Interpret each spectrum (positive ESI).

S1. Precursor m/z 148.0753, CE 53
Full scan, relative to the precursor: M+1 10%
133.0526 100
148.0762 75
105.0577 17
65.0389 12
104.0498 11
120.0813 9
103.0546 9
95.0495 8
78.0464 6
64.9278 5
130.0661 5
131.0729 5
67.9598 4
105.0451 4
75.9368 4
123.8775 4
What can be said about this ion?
Assigned ions: 120.0813 C8H10N+, 104.0498 C7H6N+, 65.0389 C5H5+. C9H10NO+; most likely C9H9NO as [M+H]+. No structure assigned. Observed at 176 s.

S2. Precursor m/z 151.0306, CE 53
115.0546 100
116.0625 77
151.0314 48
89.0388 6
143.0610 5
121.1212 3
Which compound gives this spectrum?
Main product ions: 115.0546 C9H7+, 89.0388 C7H5+. Composition C9H8Cl+; not identified further. Observed at 185 s.

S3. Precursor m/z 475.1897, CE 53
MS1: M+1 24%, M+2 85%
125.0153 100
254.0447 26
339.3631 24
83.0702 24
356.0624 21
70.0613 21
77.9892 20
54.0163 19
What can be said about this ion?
Not annotated. Observed at 189 s.

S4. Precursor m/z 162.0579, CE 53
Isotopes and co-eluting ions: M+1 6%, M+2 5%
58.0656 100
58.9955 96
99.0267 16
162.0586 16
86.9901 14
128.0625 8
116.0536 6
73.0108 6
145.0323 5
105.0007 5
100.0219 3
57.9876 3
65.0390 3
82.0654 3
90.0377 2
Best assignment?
Main product ions: 116.0536 C5H10NS+, 99.0267 C5H7S+, 86.9901 C3H3OS+, 73.0108 C3H5S+, 58.9955 C2H3S+, 58.0656 C3H8N+. C6H12NO2S+; most likely C6H11NO2S as [M+H]+. No structure assigned. Observed at 191 s.
Possible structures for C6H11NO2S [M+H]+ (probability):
  CC1(C)NC(C(=O)O)CS1 29%
  2-ethyl-1,3-thiazolidine-4-carboxylic acid, CCC1NC(C(=O)O)CS1 24%
  6-methylthiomorpholine-3-carboxylic acid, CC1CNC(C(=O)O)CS1 4%
  not listed 43%

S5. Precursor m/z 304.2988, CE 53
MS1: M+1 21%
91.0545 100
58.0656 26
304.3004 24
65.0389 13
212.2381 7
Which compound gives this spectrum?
Fragment formulas: 212.2381 C14H30N+, 91.0545 C7H7+, 65.0389 C5H5+, 58.0656 C3H8N+. Benzododecinium, CCCCCCCCCCCC[N+](C)(C)Cc1ccccc1 or a close isomer (C21H38N, [M]+). Class: Benzene and substituted derivatives. Observed at 191 s.
Possible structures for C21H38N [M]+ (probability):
  Benzododecinium, CCCCCCCCCCCC[N+](C)(C)Cc1ccccc1 97%
  not listed 3%

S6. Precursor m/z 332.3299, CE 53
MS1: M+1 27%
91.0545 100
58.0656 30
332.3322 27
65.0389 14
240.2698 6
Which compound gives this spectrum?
Fragment formulas: 91.0545 C7H7+, 65.0389 C5H5+, 58.0656 C3H8N+. Benzyl-dimethyl-tetradecylammonium, CCCCCCCCCCCCCC[N+](C)(C)Cc1ccccc1 or a close isomer (C23H42N, [M]+). Observed at 192 s.
Possible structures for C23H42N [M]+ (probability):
  Benzyl-dimethyl-tetradecylammonium, CCCCCCCCCCCCCC[N+](C)(C)Cc1ccccc1 48%
  not listed 52%

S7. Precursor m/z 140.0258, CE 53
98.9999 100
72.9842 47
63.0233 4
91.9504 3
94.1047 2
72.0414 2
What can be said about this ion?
Fragments: 98.9999 C5H4Cl+, 72.9842 C3H2Cl+, 63.0233 C5H3+. Ion formula probably C7H7ClN+. Observed at 192 s.

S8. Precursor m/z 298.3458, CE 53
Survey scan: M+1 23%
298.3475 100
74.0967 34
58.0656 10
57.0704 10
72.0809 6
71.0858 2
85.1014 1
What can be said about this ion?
Peaks explained: 74.0967 C4H12N+, 58.0656 C3H8N+. Composition C20H44N+; not identified further. Observed at 204 s.

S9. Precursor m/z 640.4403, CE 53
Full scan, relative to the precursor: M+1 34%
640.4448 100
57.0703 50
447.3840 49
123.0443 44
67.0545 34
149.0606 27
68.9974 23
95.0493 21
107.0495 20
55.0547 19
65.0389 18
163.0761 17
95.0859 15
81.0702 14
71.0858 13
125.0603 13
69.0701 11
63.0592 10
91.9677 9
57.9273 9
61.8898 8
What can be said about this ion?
Fragments: 447.3840 C29H51O3+, 149.0606 C9H9O2+, 123.0443 C7H7O2+, 68.9974 C3HO2+, 67.0545 C5H7+, 57.0703 C4H9+. C35H62NO9+; most likely C35H58O9 as [M+NH4]+. No structure assigned. Observed at 205 s.
Possible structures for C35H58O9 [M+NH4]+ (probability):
  CCCCCCCCCCCCCCCCCCCCCC(=O)Cc1cc(O)cc(OC2OC(C(=O)O)C(O)C(O)C2O)c1 (in silico) 22%
  not listed 78%

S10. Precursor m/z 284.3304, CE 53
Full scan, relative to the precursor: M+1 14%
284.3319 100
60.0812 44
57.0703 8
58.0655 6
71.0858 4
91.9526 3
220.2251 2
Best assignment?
Fragment formulas: 71.0858 C5H11+, 60.0812 C3H10N+, 58.0655 C3H8N+, 57.0703 C4H9+. C19H42N+; most likely C19H42N as [M]+. No structure assigned. Class: Organonitrogen compounds. Observed at 211 s.
Possible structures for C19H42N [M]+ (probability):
  cetrimonium, CCCCCCCCCCCCCCCC[N+](C)(C)C 17%
  not listed 83%

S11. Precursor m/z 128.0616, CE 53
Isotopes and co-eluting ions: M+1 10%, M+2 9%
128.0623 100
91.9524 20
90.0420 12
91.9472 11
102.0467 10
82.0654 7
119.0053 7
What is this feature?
No annotation. Observed at 217 s.

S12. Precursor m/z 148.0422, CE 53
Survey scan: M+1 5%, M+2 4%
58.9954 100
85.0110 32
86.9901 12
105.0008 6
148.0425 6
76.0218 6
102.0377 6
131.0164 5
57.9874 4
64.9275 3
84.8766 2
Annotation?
Main product ions: 105.0008 C3H5O2S+, 86.9901 C3H3OS+, 85.0110 C4H5S+, 58.9954 C2H3S+. Composition C5H10NO2S+; not identified further. Observed at 224 s.

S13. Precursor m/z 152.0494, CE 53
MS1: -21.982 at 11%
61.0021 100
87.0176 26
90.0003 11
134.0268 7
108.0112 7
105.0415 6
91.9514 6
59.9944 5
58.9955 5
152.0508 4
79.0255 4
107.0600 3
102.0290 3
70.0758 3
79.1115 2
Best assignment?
No confident match or formula. Observed at 230 s.

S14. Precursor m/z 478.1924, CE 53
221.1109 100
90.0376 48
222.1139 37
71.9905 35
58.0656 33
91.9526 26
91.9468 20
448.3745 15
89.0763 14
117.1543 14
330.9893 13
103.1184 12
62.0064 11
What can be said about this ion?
No annotation. Observed at 231 s.

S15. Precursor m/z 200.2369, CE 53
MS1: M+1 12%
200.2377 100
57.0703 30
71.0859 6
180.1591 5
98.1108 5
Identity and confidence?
Main product ions: 71.0859 C5H11+, 57.0703 C4H9+. Composition C13H30N+; not identified further. Observed at 237 s.

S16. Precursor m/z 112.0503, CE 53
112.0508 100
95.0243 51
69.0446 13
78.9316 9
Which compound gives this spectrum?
Fragment formulas: 95.0243 C4H3N2O+, 69.0446 C3H5N2+. C4H6N3O+; most likely C4H5N3O as [M+H]+. No structure assigned. Observed at 240 s.
Possible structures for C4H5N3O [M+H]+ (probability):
  Cytosine, N=c1ccnc(O)[nH]1 34%
  Imexon, NC1=NC(=O)N2CC12 6%
  not listed 60%

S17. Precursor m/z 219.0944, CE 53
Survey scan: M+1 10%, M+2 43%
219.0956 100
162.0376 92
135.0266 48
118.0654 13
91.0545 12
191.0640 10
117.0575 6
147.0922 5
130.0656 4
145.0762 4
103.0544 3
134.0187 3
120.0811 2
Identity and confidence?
Fragments: 162.0376 C9H8NS+, 135.0266 C8H7S+, 118.0654 C8H8N+, 91.0545 C7H7+. C12H15N2S+; most likely C12H14N2S as [M+H]+. No structure assigned. Observed at 246 s.

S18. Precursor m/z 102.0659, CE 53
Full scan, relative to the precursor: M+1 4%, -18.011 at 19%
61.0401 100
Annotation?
Composition C3H8N3O+; not identified further. Observed at 249 s.

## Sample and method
Organism: Rattus norvegicus
Acquired on: Thermo Q Exactive Orbitrap
Dose: 15 mg/kg/day
Treatment: fluoxetine
Health: control (group housed)
Time: 3 weeks treatment
Material: serum
Run details: group: Control
Project: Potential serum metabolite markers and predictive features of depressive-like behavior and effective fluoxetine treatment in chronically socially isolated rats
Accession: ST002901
